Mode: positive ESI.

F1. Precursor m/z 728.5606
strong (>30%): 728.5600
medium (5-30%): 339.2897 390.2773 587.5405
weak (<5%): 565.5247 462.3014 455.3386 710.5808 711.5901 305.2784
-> Ion C41H79NO7P+, likely [M+H]+ of C41H78NO7P; structure open. Class: Glycerophospholipids. It comes off at 7.3 min.
Peaks:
- 339.2897 C21H39O3+
- 462.3014 C23H45NO6P+
- 565.5247 C36H69O4+
- 587.5405 C39H71O3+
- 728.5600 C41H79NO7P+ precursor

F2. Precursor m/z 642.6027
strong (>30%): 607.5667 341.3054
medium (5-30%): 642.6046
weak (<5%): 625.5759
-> Tentative composition C39H80NO5+. It comes off at 8.9 min.
Peaks:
- 341.3054 C21H41O3+
- 607.5667 C39H75O4+ loss of H2O + NH3
- 642.6046 C39H80NO5+ precursor

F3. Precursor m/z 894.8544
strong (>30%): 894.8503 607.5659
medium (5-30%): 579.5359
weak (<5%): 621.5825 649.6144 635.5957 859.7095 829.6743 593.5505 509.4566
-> Ion C56H112NO6+, likely [M+NH4]+ of C56H108O6; structure open. Class: Glycerolipids. It comes off at 11.1 min.
Peaks:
- 579.5359 C37H71O4+
- 607.5659 C39H75O4+
- 621.5825 C40H77O4+
- 635.5957 C41H79O4+
- 649.6144 C42H81O4+
- 894.8503 C56H112NO6+ precursor

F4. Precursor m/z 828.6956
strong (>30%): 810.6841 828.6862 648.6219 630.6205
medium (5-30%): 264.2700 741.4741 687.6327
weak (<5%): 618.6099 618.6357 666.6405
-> Ion C48H94NO9+, likely [M+H]+ of C48H93NO9; structure open. Class: Sphingolipids. It comes off at 8.3 min.
Peaks:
- 264.2700 C18H34N+
- 630.6205 C42H80NO2+
- 687.6327 C45H83O4+
- 810.6841 C48H92NO8+ loss of H2O
- 828.6862 C48H94NO9+ precursor

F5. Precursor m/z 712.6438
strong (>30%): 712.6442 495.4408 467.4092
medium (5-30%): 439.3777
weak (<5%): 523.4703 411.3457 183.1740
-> Level 3: TG 40:0 | C43H82O6 | [M+NH4]+. It comes off at 9.5 min.
Peaks:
- 411.3457 C25H47O4+
- 439.3777 C27H51O4+
- 467.4092 C29H55O4+
- 495.4408 C31H59O4+
- 523.4703 C33H63O4+
- 712.6442 C43H86NO6+ precursor

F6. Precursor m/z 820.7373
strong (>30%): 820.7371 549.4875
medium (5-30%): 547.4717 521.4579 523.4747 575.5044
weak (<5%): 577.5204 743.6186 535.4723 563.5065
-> [M+NH4]+ of TG 48:2, C51H94O6 (rule-based lipid annotation). It comes off at 10.2 min.
Peaks:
- 521.4579 C33H61O4+
- 523.4747 C33H63O4+
- 535.4723 C34H63O4+
- 547.4717 C35H63O4+
- 549.4875 C35H65O4+
- 563.5065 C36H67O4+
- 575.5044 C37H67O4+
- 577.5204 C37H69O4+
- 820.7371 C51H98NO6+ precursor

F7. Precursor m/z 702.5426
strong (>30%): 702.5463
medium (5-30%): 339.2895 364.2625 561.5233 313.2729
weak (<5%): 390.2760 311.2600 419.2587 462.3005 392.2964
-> Ion C39H77NO7P+, likely [M+H]+ of C39H76NO7P; structure open. Class: Glycerophospholipids. It comes off at 7.2 min.
Peaks:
- 311.2600 C19H35O3+
- 313.2729 C19H37O3+
- 339.2895 C21H39O3+
- 390.2760 C20H41NO4P+
- 419.2587 C21H40O6P+
- 462.3005 C23H45NO6P+
- 561.5233 C37H69O3+
- 702.5463 C39H77NO7P+ precursor

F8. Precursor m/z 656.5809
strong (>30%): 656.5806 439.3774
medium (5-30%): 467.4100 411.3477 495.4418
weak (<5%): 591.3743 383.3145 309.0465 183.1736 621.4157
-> Lipid: TG 36:0 (C39H74O6, [M+NH4]+). It comes off at 8.7 min.
Peaks:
- 383.3145 C23H43O4+
- 411.3477 C25H47O4+
- 439.3774 C27H51O4+
- 467.4100 C29H55O4+
- 495.4418 C31H59O4+
- 656.5806 C39H78NO6+ precursor

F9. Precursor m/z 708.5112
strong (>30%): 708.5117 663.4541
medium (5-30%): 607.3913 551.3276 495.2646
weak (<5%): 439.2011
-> Not annotated. It comes off at 7.6 min.

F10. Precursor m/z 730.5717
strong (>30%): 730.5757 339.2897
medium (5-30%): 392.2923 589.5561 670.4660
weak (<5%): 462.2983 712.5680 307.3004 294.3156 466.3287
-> Ion C41H81NO7P+, likely [M+H]+ of C41H80NO7P; structure open. Class: Glycerophospholipids. It comes off at 7.7 min.
Peaks:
- 307.3004 C21H39O+
- 339.2897 C21H39O3+
- 462.2983 C23H45NO6P+
- 589.5561 C39H73O3+
- 712.5680 C41H79NO6P+ loss of H2O
- 730.5757 C41H81NO7P+ precursor

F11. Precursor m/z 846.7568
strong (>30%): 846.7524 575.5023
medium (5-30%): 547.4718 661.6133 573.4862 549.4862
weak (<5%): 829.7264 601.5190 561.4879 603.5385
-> [M+NH4]+ of TG 50:3, C53H96O6 (rule-based lipid annotation). It comes off at 10.2 min.
Peaks:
- 547.4718 C35H63O4+
- 549.4862 C35H65O4+
- 561.4879 C36H65O4+
- 573.4862 C37H65O4+
- 575.5023 C37H67O4+
- 601.5190 C39H69O4+
- 603.5385 C39H71O4+
- 661.6133 C43H81O4+
- 829.7264 C53H97O6+ loss of NH3
- 846.7524 C53H100NO6+ precursor

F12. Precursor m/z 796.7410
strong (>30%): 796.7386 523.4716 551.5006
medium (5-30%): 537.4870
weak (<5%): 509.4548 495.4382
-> [M+NH4]+ of TG 46:0, C49H94O6 (rule-based lipid annotation). It comes off at 10.3 min.
Peaks:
- 523.4716 C33H63O4+
- 537.4870 C34H65O4+
- 551.5006 C35H67O4+
- 796.7386 C49H98NO6+ precursor

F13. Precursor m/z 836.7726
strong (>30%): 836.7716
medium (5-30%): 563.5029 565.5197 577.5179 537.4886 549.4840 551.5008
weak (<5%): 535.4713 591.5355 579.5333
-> Lipid: TG 49:1 (C52H98O6, [M+NH4]+). It comes off at 10.5 min.
Peaks:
- 535.4713 C34H63O4+
- 537.4886 C34H65O4+
- 549.4840 C35H65O4+
- 551.5008 C35H67O4+
- 563.5029 C36H67O4+
- 565.5197 C36H69O4+
- 577.5179 C37H69O4+
- 579.5333 C37H71O4+
- 591.5355 C38H71O4+
- 836.7716 C52H102NO6+ precursor

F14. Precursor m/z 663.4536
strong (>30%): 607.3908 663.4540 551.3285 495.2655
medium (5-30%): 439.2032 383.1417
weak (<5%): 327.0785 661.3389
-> Neutral formula C42H63O4P ([M+H]+); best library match Tris(2,4-di-tert-butylphenyl)phosphate, SMILES C(C)(C)(C)c1ccc(OP(=O)(Oc2ccc(C(C)(C)C)cc2C(C)(C)C)Oc2ccc(C(C)(C)C)cc2C(C)(C)C)c(C(C)(C)C)c1. Belongs to Organic phosphoric acids and derivatives. Possibly an in-source product of F9. It comes off at 7.6 min.
Peaks:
- 383.1417 C22H24O4P+
- 439.2032 C26H32O4P+
- 495.2655 C30H40O4P+
- 551.3285 C34H48O4P+
- 607.3908 C38H56O4P+ loss of C4H8
- 663.4540 C42H64O4P+ precursor

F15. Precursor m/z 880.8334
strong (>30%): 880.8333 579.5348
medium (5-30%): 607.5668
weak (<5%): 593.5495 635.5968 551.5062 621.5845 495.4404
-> triacylglycerol; TG 52:0; C55H106O6; [M+NH4]+. It comes off at 11.0 min.
Peaks:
- 551.5062 C35H67O4+
- 579.5348 C37H71O4+
- 593.5495 C38H73O4+
- 607.5668 C39H75O4+
- 635.5968 C41H79O4+
- 880.8333 C55H110NO6+ precursor

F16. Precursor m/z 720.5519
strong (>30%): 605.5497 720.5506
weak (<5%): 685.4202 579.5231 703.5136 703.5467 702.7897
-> Ion formula C39H79NO8P+; adduct and structure open. Class: Glycerophospholipids. It comes off at 9.1 min.

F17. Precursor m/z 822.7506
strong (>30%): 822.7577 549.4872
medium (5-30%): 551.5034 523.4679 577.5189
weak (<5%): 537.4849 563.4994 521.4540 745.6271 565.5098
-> [M+NH4]+ of TG 48:1, C51H96O6 (rule-based lipid annotation). It comes off at 10.4 min.
Peaks:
- 521.4540 C33H61O4+
- 523.4679 C33H63O4+
- 537.4849 C34H65O4+
- 549.4872 C35H65O4+
- 551.5034 C35H67O4+
- 563.4994 C36H67O4+
- 577.5189 C37H69O4+
- 822.7577 C51H100NO6+ precursor

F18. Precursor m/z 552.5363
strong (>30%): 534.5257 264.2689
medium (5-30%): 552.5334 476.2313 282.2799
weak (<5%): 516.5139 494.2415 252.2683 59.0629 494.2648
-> Fragments are those of a ceramide. Mass fits Cer 18:1;O2/17:0, C35H69NO3, as [M+H]+. It comes off at 7.2 min.
Peaks:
- 252.2683 C17H34N+
- 264.2689 C18H34N+
- 282.2799 C18H36NO+
- 516.5139 C35H66NO+ loss of 2 H2O
- 534.5257 C35H68NO2+ loss of H2O
- 552.5334 C35H70NO3+ precursor

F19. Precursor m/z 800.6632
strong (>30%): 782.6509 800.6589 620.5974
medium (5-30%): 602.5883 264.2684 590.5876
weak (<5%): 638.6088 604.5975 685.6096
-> Ion C46H90NO9+, likely [M+H]+ of C46H89NO9; structure open. Class: Fatty Acyls. It comes off at 7.8 min.
Peaks:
- 264.2684 C18H34N+
- 590.5876 C39H76NO2+
- 602.5883 C40H76NO2+
- 620.5974 C40H78NO3+
- 782.6509 C46H88NO8+ loss of H2O
- 800.6589 C46H90NO9+ precursor

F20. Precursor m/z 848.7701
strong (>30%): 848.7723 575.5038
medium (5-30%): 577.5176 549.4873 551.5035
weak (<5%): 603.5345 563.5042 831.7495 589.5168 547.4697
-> triacylglycerol; TG 50:2; C53H98O6; [M+NH4]+. Only the total of carbons and double bonds is known. It comes off at 10.4 min.
Peaks:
- 549.4873 C35H65O4+
- 551.5035 C35H67O4+
- 563.5042 C36H67O4+
- 575.5038 C37H67O4+
- 577.5176 C37H69O4+
- 603.5345 C39H71O4+
- 831.7495 C53H99O6+ loss of NH3
- 848.7723 C53H102NO6+ precursor

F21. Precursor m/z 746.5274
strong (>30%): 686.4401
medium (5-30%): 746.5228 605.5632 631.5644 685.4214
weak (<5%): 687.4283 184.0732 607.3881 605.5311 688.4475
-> No annotation. It comes off at 7.6 min.

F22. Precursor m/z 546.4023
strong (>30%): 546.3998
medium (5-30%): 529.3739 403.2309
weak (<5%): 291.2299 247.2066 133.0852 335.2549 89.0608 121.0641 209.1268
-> Ion C29H56NO8+, likely [M+NH4]+ of C29H52O8; structure open. Class: Benzene and substituted derivatives. It comes off at 8.5 min.
Chance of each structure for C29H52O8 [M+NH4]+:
- CCCCCCC(C)(C)c1ccc(OCCOCCOCCOCCOCCOCCOCCO)cc1 0.31
- CCCCCCCCCc1ccc(OCCOCCOCCOCCOCCOCCOCCO)cc1 0.15
- CCC(C)CCC(CC)c1ccc(OCCOCCOCCOCCOCCOCCOCCO)cc1 0.05
- CC(C)CCCCCCc1ccc(OCCOCCOCCOCCOCCOCCOCCO)cc1 0.04
- not listed 0.45
Peaks:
- 247.2066 C17H27O+
- 291.2299 C19H31O2+
- 403.2309 C20H35O8+
- 529.3739 C29H53O8+ loss of NH3
- 546.3998 C29H56NO8+ precursor

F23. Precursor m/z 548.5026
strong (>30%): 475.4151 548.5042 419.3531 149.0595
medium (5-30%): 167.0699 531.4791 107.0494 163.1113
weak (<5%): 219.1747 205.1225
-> Ion formula C35H66NO3+; adduct and structure open. Class: Fatty Acyls. It comes off at 8.2 min.
Peaks:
- 107.0494 C7H7O+
- 149.0595 C9H9O2+
- 163.1113 C11H15O+
- 167.0699 C9H11O3+
- 419.3531 C27H47O3+
- 475.4151 C31H55O3+ loss of C4H11N
- 531.4791 C35H63O3+ loss of NH3
- 548.5042 C35H66NO3+ precursor

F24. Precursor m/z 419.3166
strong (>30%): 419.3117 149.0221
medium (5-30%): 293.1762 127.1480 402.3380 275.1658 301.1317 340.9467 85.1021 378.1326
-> Ion formula C26H43O4+; adduct and structure open. This ion alone may not settle the call. It comes off at 8.1 min.
Peaks:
- 85.1021 C6H13+
- 127.1480 C9H19+
- 149.0221 C8H5O3+
- 275.1658 C17H23O3+
- 293.1762 C17H25O4+
- 419.3117 C26H43O4+ precursor

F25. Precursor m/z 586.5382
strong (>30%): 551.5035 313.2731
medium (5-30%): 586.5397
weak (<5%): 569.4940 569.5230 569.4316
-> Fragments are those of a diacylglycerol. Mass fits DG 16:0_16:0, C35H68O5, as [M+NH4]+. Branching and the place of the chain on the backbone are not determined. It comes off at 7.9 min.
Peaks:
- 313.2731 C19H37O3+
- 551.5035 C35H67O4+ loss of H2O + NH3
- 586.5397 C35H72NO5+ precursor

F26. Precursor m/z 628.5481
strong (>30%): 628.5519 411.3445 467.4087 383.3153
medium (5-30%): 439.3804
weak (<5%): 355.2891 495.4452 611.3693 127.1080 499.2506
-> Level 3: TG 34:0 | C37H70O6 | [M+NH4]+. Sum composition; the individual chains are not resolved. It comes off at 8.3 min.
Peaks:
- 383.3153 C23H43O4+
- 411.3445 C25H47O4+
- 439.3804 C27H51O4+
- 467.4087 C29H55O4+
- 495.4452 C31H59O4+
- 628.5519 C37H74NO6+ precursor

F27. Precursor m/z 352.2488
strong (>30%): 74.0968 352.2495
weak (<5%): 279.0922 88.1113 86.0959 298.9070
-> Ion formula C20H34NO4+; adduct and structure open. It comes off at 8.1 min.
Peaks:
- 74.0968 C4H12N+
- 352.2495 C20H34NO4+ precursor

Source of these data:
Organism: Mus musculus
Sample metadata: time: 24 weeks of age; material: dorsal root ganglia; strain: C57BL/6; treatment: control diet
Study: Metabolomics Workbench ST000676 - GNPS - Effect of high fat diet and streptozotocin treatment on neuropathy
